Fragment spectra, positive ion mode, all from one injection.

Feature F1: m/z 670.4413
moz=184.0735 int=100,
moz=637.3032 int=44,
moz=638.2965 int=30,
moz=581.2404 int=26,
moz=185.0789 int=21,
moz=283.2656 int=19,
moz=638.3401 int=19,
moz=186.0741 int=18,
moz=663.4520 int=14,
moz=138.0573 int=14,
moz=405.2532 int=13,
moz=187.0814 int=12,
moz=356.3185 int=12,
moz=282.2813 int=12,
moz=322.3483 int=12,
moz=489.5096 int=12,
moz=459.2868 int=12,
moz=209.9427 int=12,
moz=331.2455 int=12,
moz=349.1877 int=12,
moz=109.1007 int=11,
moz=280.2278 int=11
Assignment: [M+H]+ of PC 28:4, C36H64NO8P (rule-based lipid annotation). Retention 528 s.
Peaks: 109.1007 C8H13+; 209.9427 C3HNO8P+; 280.2278 C17H30NO2+; 322.3483 C22H44N+; 331.2455 C18H35O5+; 349.1877 C19H27NO5+•; 405.2532 C24H38O3P+; 459.2868 C24H44O6P+

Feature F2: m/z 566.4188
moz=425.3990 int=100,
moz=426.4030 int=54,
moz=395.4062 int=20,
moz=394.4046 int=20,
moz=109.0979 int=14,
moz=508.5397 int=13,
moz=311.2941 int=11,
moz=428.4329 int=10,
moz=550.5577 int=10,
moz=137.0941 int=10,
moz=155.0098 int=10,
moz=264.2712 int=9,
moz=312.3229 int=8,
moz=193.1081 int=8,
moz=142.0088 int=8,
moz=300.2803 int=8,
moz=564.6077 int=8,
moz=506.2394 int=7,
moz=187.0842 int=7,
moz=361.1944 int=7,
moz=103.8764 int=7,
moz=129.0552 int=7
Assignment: Ion formula C29H61NO7P+; adduct and structure open. Class: Glycerophospholipids. Retention 594 s.
Peaks: 129.0552 C6H9O3+; 155.0098 C3H8O5P+; 311.2941 C20H39O2+; 394.4046 C26H52NO+; 425.3990 C27H53O3+

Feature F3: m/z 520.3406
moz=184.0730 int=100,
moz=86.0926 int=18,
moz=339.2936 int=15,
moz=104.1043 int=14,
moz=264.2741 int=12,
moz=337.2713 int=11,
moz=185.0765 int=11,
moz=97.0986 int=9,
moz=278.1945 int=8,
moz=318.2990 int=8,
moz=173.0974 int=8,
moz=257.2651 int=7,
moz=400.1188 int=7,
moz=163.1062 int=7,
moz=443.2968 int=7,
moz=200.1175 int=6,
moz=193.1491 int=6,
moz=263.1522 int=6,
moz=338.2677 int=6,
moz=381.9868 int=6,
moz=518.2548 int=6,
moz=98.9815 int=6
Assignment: Ion formula C26H51NO7P+; adduct and structure open. Retention 380 s.
Peaks: 318.2990 C18H40NO3+; 337.2713 C21H37O3+; 338.2677 C20H36NO3+; 339.2936 C24H37N+•

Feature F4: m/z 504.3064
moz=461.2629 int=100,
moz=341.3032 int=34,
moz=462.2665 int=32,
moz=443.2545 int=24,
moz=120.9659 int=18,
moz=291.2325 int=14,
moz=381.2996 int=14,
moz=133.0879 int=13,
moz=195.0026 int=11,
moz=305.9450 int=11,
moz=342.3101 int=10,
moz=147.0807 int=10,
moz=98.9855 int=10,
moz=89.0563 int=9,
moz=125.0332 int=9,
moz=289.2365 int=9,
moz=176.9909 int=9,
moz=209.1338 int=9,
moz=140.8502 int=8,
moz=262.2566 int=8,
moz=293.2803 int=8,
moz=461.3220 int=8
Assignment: Ion formula C23H48NNaO7P+; adduct and structure open. Retention 446 s.
Peaks: 133.0879 C9H11N+•; 147.0807 C10H11O+; 176.9909 C3H7NaO5P+; 195.0026 C3H9NaO6P+; 289.2365 C16H33O4+; 293.2803 C18H38NaO+; 341.3032 C21H41O3+; 443.2545 C21H41NaO6P+ loss of C2H7NO; 461.2629 C21H43NaO7P+ loss of C2H5N

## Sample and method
Species named by the depositors: Pseudomonas aeruginosa group
Instrument: maXis
Run details: setting: pH 6.5; material: sputum culture in artificial CF medium; health: cystic fibrosis
Dataset: WinCF pH Experiments
Repository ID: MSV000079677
